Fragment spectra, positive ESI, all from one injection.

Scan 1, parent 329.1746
m/z=215.1063 RelativeIntensity=1 ann=C14H15O2+; m/z=219.1010 RelativeIntensity=1;
m/z=259.0961 RelativeIntensity=1 ann=C15H15O4+ loss of C5H10; m/z=267.1741 RelativeIntensity=1 ann=C19H23O+ loss of CH2O3;
m/z=273.1846 RelativeIntensity=3 ann=C18H25O2+ loss of C2O2; m/z=274.1880 RelativeIntensity=1;
m/z=283.1690 RelativeIntensity=2 ann=C19H23O2+ loss of CH2O2; m/z=285.1847 RelativeIntensity=5 ann=C19H25O2+ loss of CO2;
m/z=286.1879 RelativeIntensity=1; m/z=301.1797 RelativeIntensity=13 ann=C19H25O3+ loss of CO;
m/z=302.1830 RelativeIntensity=3; m/z=317.0257 RelativeIntensity=1;
m/z=329.1746 RelativeIntensity=100 ann=C20H25O4+ (precursor)
Annotation: The ion is C20H25O4+.

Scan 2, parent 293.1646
m/z=67.0548 RelativeIntensity=1 ann=C5H7+; m/z=92.0259 RelativeIntensity=1 ann=C6H4O+•;
m/z=136.1117 RelativeIntensity=2 ann=C9H14N+; m/z=142.0647 RelativeIntensity=1 ann=C10H8N+;
m/z=195.0909 RelativeIntensity=3 ann=C13H11N2+ loss of C6H10O; m/z=199.0867 RelativeIntensity=1 ann=C12H11N2O+ loss of C7H10;
m/z=250.1220 RelativeIntensity=1 ann=C17H16NO+ loss of C2H5N; m/z=293.1644 RelativeIntensity=100 ann=C19H21N2O+ (precursor)
Annotation: The ion is C19H21N2O+. May be an in-source fragment.

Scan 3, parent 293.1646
m/z=67.0547 RelativeIntensity=1 ann=C5H7+; m/z=81.0700 RelativeIntensity=1 ann=C6H9+;
m/z=82.0655 RelativeIntensity=1 ann=C5H8N+; m/z=108.0808 RelativeIntensity=1 ann=C7H10N+;
m/z=110.0964 RelativeIntensity=1 ann=C7H12N+; m/z=128.0494 RelativeIntensity=1 ann=C9H6N+;
m/z=130.0647 RelativeIntensity=1 ann=C9H8N+; m/z=136.1121 RelativeIntensity=2 ann=C9H14N+;
m/z=142.0649 RelativeIntensity=1 ann=C10H8N+; m/z=156.0441 RelativeIntensity=1 ann=C10H6NO+;
m/z=195.0914 RelativeIntensity=3 ann=C13H11N2+ loss of C6H10O; m/z=197.1075 RelativeIntensity=1 ann=C13H13N2+ loss of C6H8O;
m/z=199.0859 RelativeIntensity=2 ann=C12H11N2O+ loss of C7H10; m/z=250.1230 RelativeIntensity=1 ann=C17H16NO+ loss of C2H5N;
m/z=264.1393 RelativeIntensity=1 ann=C18H18NO+ loss of CH3N; m/z=265.1693 RelativeIntensity=1 ann=C18H21N2+ loss of CO;
m/z=275.1540 RelativeIntensity=1 ann=C19H19N2+ loss of H2O; m/z=293.1643 RelativeIntensity=100 ann=C19H21N2O+ (precursor)
Annotation: The ion is C19H21N2O+. May be an in-source fragment.

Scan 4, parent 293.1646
m/z=67.0547 RelativeIntensity=1 ann=C5H7+; m/z=82.0652 RelativeIntensity=1 ann=C5H8N+;
m/z=92.0290 RelativeIntensity=1; m/z=110.0963 RelativeIntensity=1 ann=C7H12N+;
m/z=136.1119 RelativeIntensity=1 ann=C9H14N+; m/z=142.0651 RelativeIntensity=1 ann=C10H8N+;
m/z=156.0443 RelativeIntensity=1 ann=C10H6NO+; m/z=195.0914 RelativeIntensity=2 ann=C13H11N2+ loss of C6H10O;
m/z=199.0867 RelativeIntensity=1 ann=C12H11N2O+ loss of C7H10; m/z=250.1222 RelativeIntensity=1 ann=C17H16NO+ loss of C2H5N;
m/z=264.1381 RelativeIntensity=1 ann=C18H18NO+ loss of CH3N; m/z=265.1703 RelativeIntensity=1 ann=C18H21N2+ loss of CO;
m/z=293.1644 RelativeIntensity=100 ann=C19H21N2O+ (precursor)
Annotation: The ion is C19H21N2O+. May be an in-source fragment.

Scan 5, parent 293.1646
m/z=92.0293 RelativeIntensity=1; m/z=110.0959 RelativeIntensity=1 ann=C7H12N+;
m/z=136.1119 RelativeIntensity=1 ann=C9H14N+; m/z=142.0650 RelativeIntensity=1 ann=C10H8N+;
m/z=156.0447 RelativeIntensity=1 ann=C10H6NO+; m/z=195.0911 RelativeIntensity=2 ann=C13H11N2+ loss of C6H10O;
m/z=199.0869 RelativeIntensity=1 ann=C12H11N2O+ loss of C7H10; m/z=250.1222 RelativeIntensity=1 ann=C17H16NO+ loss of C2H5N;
m/z=264.1374 RelativeIntensity=1 ann=C18H18NO+ loss of CH3N; m/z=293.1644 RelativeIntensity=100 ann=C19H21N2O+ (precursor)
Annotation: The ion is C19H21N2O+. May be an in-source fragment.

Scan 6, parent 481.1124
m/z=92.0280 RelativeIntensity=4; m/z=123.0441 RelativeIntensity=5 ann=C7H7O2+;
m/z=297.0392 RelativeIntensity=100 ann=C16H9O6+; m/z=309.0393 RelativeIntensity=5 ann=C17H9O6+;
m/z=329.0660 RelativeIntensity=27 ann=C17H13O7+; m/z=341.0654 RelativeIntensity=6 ann=C18H13O7+;
m/z=481.1122 RelativeIntensity=32 ann=C25H21O10+ (precursor)
Annotation: Best ion formula, uncertain: C25H21O10+.

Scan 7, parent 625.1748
m/z=71.0497 RelativeIntensity=8 ann=C4H7O+; m/z=85.0287 RelativeIntensity=11 ann=C4H5O2+;
m/z=302.0410 RelativeIntensity=5; m/z=317.0654 RelativeIntensity=100 ann=C16H13O7+
Annotation: The ion is C28H33O16+. Likely class: Flavonoids.

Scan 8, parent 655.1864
m/z=71.0497 RelativeIntensity=8 ann=C4H7O+; m/z=85.0287 RelativeIntensity=10 ann=C4H5O2+;
m/z=92.0300 RelativeIntensity=3; m/z=286.0437 RelativeIntensity=3;
m/z=287.0557 RelativeIntensity=7 ann=C15H11O6+; m/z=332.0534 RelativeIntensity=2;
m/z=347.0759 RelativeIntensity=100 ann=C17H15O8+
Annotation: The ion is C29H35O17+. Likely class: Flavonoids.

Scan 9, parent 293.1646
m/z=67.0547 RelativeIntensity=1 ann=C5H7+; m/z=81.0700 RelativeIntensity=1 ann=C6H9+;
m/z=82.0655 RelativeIntensity=1 ann=C5H8N+; m/z=92.0286 RelativeIntensity=1;
m/z=110.0963 RelativeIntensity=1 ann=C7H12N+; m/z=130.0651 RelativeIntensity=1 ann=C9H8N+;
m/z=136.1121 RelativeIntensity=1 ann=C9H14N+; m/z=142.0647 RelativeIntensity=1 ann=C10H8N+;
m/z=156.0443 RelativeIntensity=1 ann=C10H6NO+; m/z=185.0706 RelativeIntensity=1 ann=C11H9N2O+;
m/z=195.0916 RelativeIntensity=2 ann=C13H11N2+ loss of C6H10O; m/z=199.0858 RelativeIntensity=2 ann=C12H11N2O+ loss of C7H10;
m/z=250.1227 RelativeIntensity=1 ann=C17H16NO+ loss of C2H5N; m/z=264.1381 RelativeIntensity=1 ann=C18H18NO+ loss of CH3N;
m/z=265.1685 RelativeIntensity=1; m/z=275.1548 RelativeIntensity=1 ann=C19H19N2+ loss of H2O;
m/z=293.1643 RelativeIntensity=100 ann=C19H21N2O+ (precursor)
Annotation: The ion is C19H21N2O+. May be an in-source fragment.

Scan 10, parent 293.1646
m/z=67.0548 RelativeIntensity=1 ann=C5H7+; m/z=81.0704 RelativeIntensity=1 ann=C6H9+;
m/z=82.0656 RelativeIntensity=1 ann=C5H8N+; m/z=92.0275 RelativeIntensity=2;
m/z=108.0808 RelativeIntensity=1 ann=C7H10N+; m/z=110.0961 RelativeIntensity=1 ann=C7H12N+;
m/z=136.1122 RelativeIntensity=2 ann=C9H14N+; m/z=142.0646 RelativeIntensity=1 ann=C10H8N+;
m/z=156.0443 RelativeIntensity=1 ann=C10H6NO+; m/z=185.0709 RelativeIntensity=1 ann=C11H9N2O+;
m/z=195.0915 RelativeIntensity=2 ann=C13H11N2+ loss of C6H10O; m/z=199.0856 RelativeIntensity=1 ann=C12H11N2O+ loss of C7H10;
m/z=250.1220 RelativeIntensity=1 ann=C17H16NO+ loss of C2H5N; m/z=293.1644 RelativeIntensity=100 ann=C19H21N2O+ (precursor)
Annotation: The ion is C19H21N2O+. May be an in-source fragment.

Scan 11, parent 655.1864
m/z=71.0497 RelativeIntensity=8 ann=C4H7O+; m/z=85.0288 RelativeIntensity=11 ann=C4H5O2+;
m/z=129.0544 RelativeIntensity=3; m/z=153.0546 RelativeIntensity=2;
m/z=287.0542 RelativeIntensity=5 ann=C15H11O6+; m/z=315.0489 RelativeIntensity=2;
m/z=347.0758 RelativeIntensity=100 ann=C17H15O8+
Annotation: The ion is C29H35O17+. Likely class: Flavonoids.

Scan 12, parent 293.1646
m/z=92.0296 RelativeIntensity=1; m/z=110.0965 RelativeIntensity=1 ann=C7H12N+;
m/z=136.1123 RelativeIntensity=1 ann=C9H14N+; m/z=142.0650 RelativeIntensity=1 ann=C10H8N+;
m/z=156.0445 RelativeIntensity=1 ann=C10H6NO+; m/z=195.0912 RelativeIntensity=3 ann=C13H11N2+ loss of C6H10O;
m/z=199.0871 RelativeIntensity=1 ann=C12H11N2O+ loss of C7H10; m/z=250.1227 RelativeIntensity=1 ann=C17H16NO+ loss of C2H5N;
m/z=265.1703 RelativeIntensity=1 ann=C18H21N2+ loss of CO; m/z=293.1644 RelativeIntensity=100 ann=C19H21N2O+ (precursor)
Annotation: The ion is C19H21N2O+. May be an in-source fragment.

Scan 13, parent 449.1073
m/z=85.0287 RelativeIntensity=10 ann=C4H5O2+; m/z=165.1282 RelativeIntensity=7;
m/z=191.1435 RelativeIntensity=11; m/z=209.1537 RelativeIntensity=21;
m/z=287.0549 RelativeIntensity=100 ann=C15H11O6+
Annotation: The ion is C21H21O11+. Likely class: Flavonoids.

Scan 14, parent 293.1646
m/z=67.0548 RelativeIntensity=1 ann=C5H7+; m/z=81.0702 RelativeIntensity=1 ann=C6H9+;
m/z=92.0283 RelativeIntensity=1; m/z=110.0965 RelativeIntensity=1 ann=C7H12N+;
m/z=136.1120 RelativeIntensity=2 ann=C9H14N+; m/z=142.0651 RelativeIntensity=1 ann=C10H8N+;
m/z=156.0442 RelativeIntensity=1 ann=C10H6NO+; m/z=185.0707 RelativeIntensity=1 ann=C11H9N2O+;
m/z=195.0916 RelativeIntensity=2 ann=C13H11N2+ loss of C6H10O; m/z=199.0861 RelativeIntensity=1 ann=C12H11N2O+ loss of C7H10;
m/z=250.1219 RelativeIntensity=1 ann=C17H16NO+ loss of C2H5N; m/z=264.1375 RelativeIntensity=1 ann=C18H18NO+ loss of CH3N;
m/z=293.1644 RelativeIntensity=100 ann=C19H21N2O+ (precursor)
Annotation: The ion is C19H21N2O+. May be an in-source fragment.

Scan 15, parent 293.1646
m/z=92.0297 RelativeIntensity=1; m/z=136.1125 RelativeIntensity=1 ann=C9H14N+;
m/z=195.0918 RelativeIntensity=3 ann=C13H11N2+ loss of C6H10O; m/z=199.0865 RelativeIntensity=1 ann=C12H11N2O+ loss of C7H10;
m/z=293.1645 RelativeIntensity=100 ann=C19H21N2O+ (precursor)
Annotation: The ion is C19H21N2O+. May be an in-source fragment.

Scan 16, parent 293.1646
m/z=81.0702 RelativeIntensity=1 ann=C6H9+; m/z=82.0654 RelativeIntensity=1 ann=C5H8N+;
m/z=92.0268 RelativeIntensity=1; m/z=110.0962 RelativeIntensity=1 ann=C7H12N+;
m/z=136.1120 RelativeIntensity=1 ann=C9H14N+; m/z=142.0650 RelativeIntensity=1 ann=C10H8N+;
m/z=156.0441 RelativeIntensity=1 ann=C10H6NO+; m/z=195.0916 RelativeIntensity=2 ann=C13H11N2+ loss of C6H10O;
m/z=199.0861 RelativeIntensity=2 ann=C12H11N2O+ loss of C7H10; m/z=221.1069 RelativeIntensity=1 ann=C15H13N2+ loss of C4H8O;
m/z=250.1218 RelativeIntensity=1 ann=C17H16NO+ loss of C2H5N; m/z=265.1696 RelativeIntensity=1 ann=C18H21N2+ loss of CO;
m/z=275.1546 RelativeIntensity=1 ann=C19H19N2+ loss of H2O; m/z=293.1644 RelativeIntensity=100 ann=C19H21N2O+ (precursor)
Annotation: The ion is C19H21N2O+. May be an in-source fragment.

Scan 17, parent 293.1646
m/z=67.0548 RelativeIntensity=1 ann=C5H7+; m/z=81.0703 RelativeIntensity=1 ann=C6H9+;
m/z=82.0655 RelativeIntensity=1 ann=C5H8N+; m/z=108.0807 RelativeIntensity=1 ann=C7H10N+;
m/z=110.0962 RelativeIntensity=1 ann=C7H12N+; m/z=128.0493 RelativeIntensity=1 ann=C9H6N+;
m/z=130.0649 RelativeIntensity=1 ann=C9H8N+; m/z=136.1116 RelativeIntensity=2 ann=C9H14N+;
m/z=142.0649 RelativeIntensity=1 ann=C10H8N+; m/z=156.0442 RelativeIntensity=1 ann=C10H6NO+;
m/z=168.0441 RelativeIntensity=1 ann=C11H6NO+; m/z=195.0916 RelativeIntensity=2 ann=C13H11N2+ loss of C6H10O;
m/z=199.0864 RelativeIntensity=1 ann=C12H11N2O+ loss of C7H10; m/z=250.1221 RelativeIntensity=1 ann=C17H16NO+ loss of C2H5N;
m/z=264.1378 RelativeIntensity=1 ann=C18H18NO+ loss of CH3N; m/z=265.1700 RelativeIntensity=1 ann=C18H21N2+ loss of CO;
m/z=293.1644 RelativeIntensity=100 ann=C19H21N2O+ (precursor)
Annotation: The ion is C19H21N2O+. May be an in-source fragment.

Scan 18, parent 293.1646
m/z=92.0277 RelativeIntensity=1; m/z=110.0965 RelativeIntensity=1 ann=C7H12N+;
m/z=136.1118 RelativeIntensity=1 ann=C9H14N+; m/z=142.0651 RelativeIntensity=1 ann=C10H8N+;
m/z=195.0919 RelativeIntensity=3 ann=C13H11N2+ loss of C6H10O; m/z=199.0864 RelativeIntensity=2 ann=C12H11N2O+ loss of C7H10;
m/z=250.1214 RelativeIntensity=1; m/z=293.1645 RelativeIntensity=100 ann=C19H21N2O+ (precursor)
Annotation: The ion is C19H21N2O+. May be an in-source fragment.

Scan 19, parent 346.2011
m/z=273.1846 RelativeIntensity=3; m/z=285.1847 RelativeIntensity=5 ann=C19H25O2+ loss of CH3NO2;
m/z=301.1797 RelativeIntensity=13 ann=C19H25O3+ loss of CH3NO; m/z=302.1830 RelativeIntensity=3;
m/z=329.1746 RelativeIntensity=100 ann=C20H25O4+ loss of NH3; m/z=330.1778 RelativeIntensity=23;
m/z=331.1808 RelativeIntensity=3; m/z=346.2011 RelativeIntensity=19 ann=C20H28NO4+ (precursor)
Annotation: The ion is C20H28NO4+.

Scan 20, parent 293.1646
m/z=81.0700 RelativeIntensity=1 ann=C6H9+; m/z=82.0655 RelativeIntensity=1 ann=C5H8N+;
m/z=92.0259 RelativeIntensity=2 ann=C6H4O+•; m/z=108.0807 RelativeIntensity=1 ann=C7H10N+;
m/z=110.0964 RelativeIntensity=1 ann=C7H12N+; m/z=136.1120 RelativeIntensity=2 ann=C9H14N+;
m/z=142.0651 RelativeIntensity=1 ann=C10H8N+; m/z=156.0438 RelativeIntensity=1 ann=C10H6NO+;
m/z=195.0918 RelativeIntensity=2 ann=C13H11N2+ loss of C6H10O; m/z=199.0863 RelativeIntensity=1 ann=C12H11N2O+ loss of C7H10;
m/z=250.1223 RelativeIntensity=1 ann=C17H16NO+ loss of C2H5N; m/z=264.1383 RelativeIntensity=1 ann=C18H18NO+ loss of CH3N;
m/z=265.1707 RelativeIntensity=1 ann=C18H21N2+ loss of CO; m/z=293.1645 RelativeIntensity=100 ann=C19H21N2O+ (precursor)
Annotation: The ion is C19H21N2O+. May be an in-source fragment.

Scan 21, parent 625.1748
m/z=71.0497 RelativeIntensity=8 ann=C4H7O+; m/z=85.0288 RelativeIntensity=11 ann=C4H5O2+;
m/z=129.0547 RelativeIntensity=2 ann=C6H9O3+; m/z=302.0415 RelativeIntensity=4;
m/z=317.0653 RelativeIntensity=100 ann=C16H13O7+; m/z=479.1185 RelativeIntensity=4 ann=C22H23O12+
Annotation: [M+H]+ of isorhamnetin-3-O-rutinoside (C28H32O16); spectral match. COc1cc(-c2oc3cc(O)cc(O)c3c(=O)c2OC2OC(COC3OC(C)C(O)C(O)C3O)C(O)C(O)C2O)ccc1O Could also be COc1cc(-c2oc3cc(O)cc(O)c3c(=O)c2OCC2OC(OC3OC(C)C(O)C(O)C3O)C(O)C(O)C2O)ccc1O. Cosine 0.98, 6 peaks.

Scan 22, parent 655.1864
m/z=71.0497 RelativeIntensity=7 ann=C4H7O+; m/z=85.0286 RelativeIntensity=13 ann=C4H5O2+;
m/z=153.0184 RelativeIntensity=3; m/z=153.0538 RelativeIntensity=2;
m/z=286.0472 RelativeIntensity=3; m/z=287.0549 RelativeIntensity=5 ann=C15H11O6+;
m/z=332.0520 RelativeIntensity=3; m/z=347.0321 RelativeIntensity=3;
m/z=347.0753 RelativeIntensity=100 ann=C17H15O8+; m/z=347.1199 RelativeIntensity=3
Annotation: The ion is C29H35O17+. Likely class: Flavonoids.

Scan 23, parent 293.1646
m/z=67.0547 RelativeIntensity=1 ann=C5H7+; m/z=82.0654 RelativeIntensity=1 ann=C5H8N+;
m/z=92.0280 RelativeIntensity=1; m/z=108.0805 RelativeIntensity=1 ann=C7H10N+;
m/z=110.0965 RelativeIntensity=1 ann=C7H12N+; m/z=130.0651 RelativeIntensity=1 ann=C9H8N+;
m/z=136.1123 RelativeIntensity=1 ann=C9H14N+; m/z=142.0646 RelativeIntensity=1 ann=C10H8N+;
m/z=156.0441 RelativeIntensity=1 ann=C10H6NO+; m/z=195.0918 RelativeIntensity=2 ann=C13H11N2+ loss of C6H10O;
m/z=199.0864 RelativeIntensity=1 ann=C12H11N2O+ loss of C7H10; m/z=250.1230 RelativeIntensity=1 ann=C17H16NO+ loss of C2H5N;
m/z=263.1544 RelativeIntensity=1 ann=C18H19N2+ loss of CH2O; m/z=264.1387 RelativeIntensity=1 ann=C18H18NO+ loss of CH3N;
m/z=275.1533 RelativeIntensity=1 ann=C19H19N2+ loss of H2O; m/z=293.1645 RelativeIntensity=100 ann=C19H21N2O+ (precursor)
Annotation: The ion is C19H21N2O+. May be an in-source fragment.

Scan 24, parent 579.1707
m/z=71.0497 RelativeIntensity=2; m/z=85.0288 RelativeIntensity=3;
m/z=271.0598 RelativeIntensity=100 ann=C15H11O5+; m/z=433.1126 RelativeIntensity=13 ann=C21H21O10+;
m/z=447.0892 RelativeIntensity=3
Annotation: The ion is C27H31O14+. Likely class: Flavonoids.

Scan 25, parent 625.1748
m/z=71.0495 RelativeIntensity=9 ann=C4H7O+; m/z=85.0286 RelativeIntensity=13 ann=C4H5O2+;
m/z=129.0542 RelativeIntensity=3 ann=C6H9O3+; m/z=302.0416 RelativeIntensity=5;
m/z=317.0647 RelativeIntensity=100 ann=C16H13O7+; m/z=479.1190 RelativeIntensity=2 ann=C22H23O12+
Annotation: isorhamnetin-3-O-rutinoside, C28H32O16, [M+H]+, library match (level 2). SMILES COc1cc(-c2oc3cc(O)cc(O)c3c(=O)c2OC2OC(COC3OC(C)C(O)C(O)C3O)C(O)C(O)C2O)ccc1O Ambiguous: COc1cc(-c2oc3cc(O)cc(O)c3c(=O)c2OCC2OC(OC3OC(C)C(O)C(O)C3O)C(O)C(O)C2O)ccc1O fits too.

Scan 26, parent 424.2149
m/z=215.1063 RelativeIntensity=4; m/z=219.1010 RelativeIntensity=3;
m/z=346.2011 RelativeIntensity=100 ann=C20H28NO4+ loss of C2H6OS; m/z=347.2045 RelativeIntensity=19;
m/z=348.2063 RelativeIntensity=3; m/z=391.2589 RelativeIntensity=19;
m/z=392.2622 RelativeIntensity=5; m/z=407.1885 RelativeIntensity=24 ann=C22H31O5S+ loss of NH3;
m/z=408.1919 RelativeIntensity=6; m/z=419.2901 RelativeIntensity=3;
m/z=422.1993 RelativeIntensity=3; m/z=424.2149 RelativeIntensity=99 ann=C22H34NO5S+ (precursor)
Annotation: The ion is best explained as C22H34NO5S+.

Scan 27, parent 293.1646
m/z=67.0547 RelativeIntensity=1 ann=C5H7+; m/z=82.0655 RelativeIntensity=1 ann=C5H8N+;
m/z=92.0269 RelativeIntensity=1; m/z=110.0965 RelativeIntensity=1 ann=C7H12N+;
m/z=130.0649 RelativeIntensity=1 ann=C9H8N+; m/z=136.1116 RelativeIntensity=2 ann=C9H14N+;
m/z=142.0652 RelativeIntensity=1 ann=C10H8N+; m/z=156.0441 RelativeIntensity=1 ann=C10H6NO+;
m/z=195.0915 RelativeIntensity=3 ann=C13H11N2+ loss of C6H10O; m/z=199.0862 RelativeIntensity=2 ann=C12H11N2O+ loss of C7H10;
m/z=250.1227 RelativeIntensity=1 ann=C17H16NO+ loss of C2H5N; m/z=263.1542 RelativeIntensity=1 ann=C18H19N2+ loss of CH2O;
m/z=264.1381 RelativeIntensity=1 ann=C18H18NO+ loss of CH3N; m/z=265.1694 RelativeIntensity=1 ann=C18H21N2+ loss of CO;
m/z=293.1645 RelativeIntensity=100 ann=C19H21N2O+ (precursor)
Annotation: The ion is C19H21N2O+. May be an in-source fragment.

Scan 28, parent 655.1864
m/z=71.0497 RelativeIntensity=8 ann=C4H7O+; m/z=85.0288 RelativeIntensity=12 ann=C4H5O2+;
m/z=129.0545 RelativeIntensity=2; m/z=153.0546 RelativeIntensity=2;
m/z=286.0473 RelativeIntensity=2; m/z=287.0547 RelativeIntensity=4 ann=C15H11O6+;
m/z=315.0499 RelativeIntensity=2; m/z=332.0523 RelativeIntensity=3;
m/z=347.0757 RelativeIntensity=100 ann=C17H15O8+
Annotation: The ion is C29H35O17+. Likely class: Flavonoids.

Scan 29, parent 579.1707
m/z=271.0598 RelativeIntensity=100 ann=C15H11O5+; m/z=433.1126 RelativeIntensity=9 ann=C21H21O10+;
m/z=447.0926 RelativeIntensity=4
Annotation: The ion is C27H31O14+. Likely class: Flavonoids.
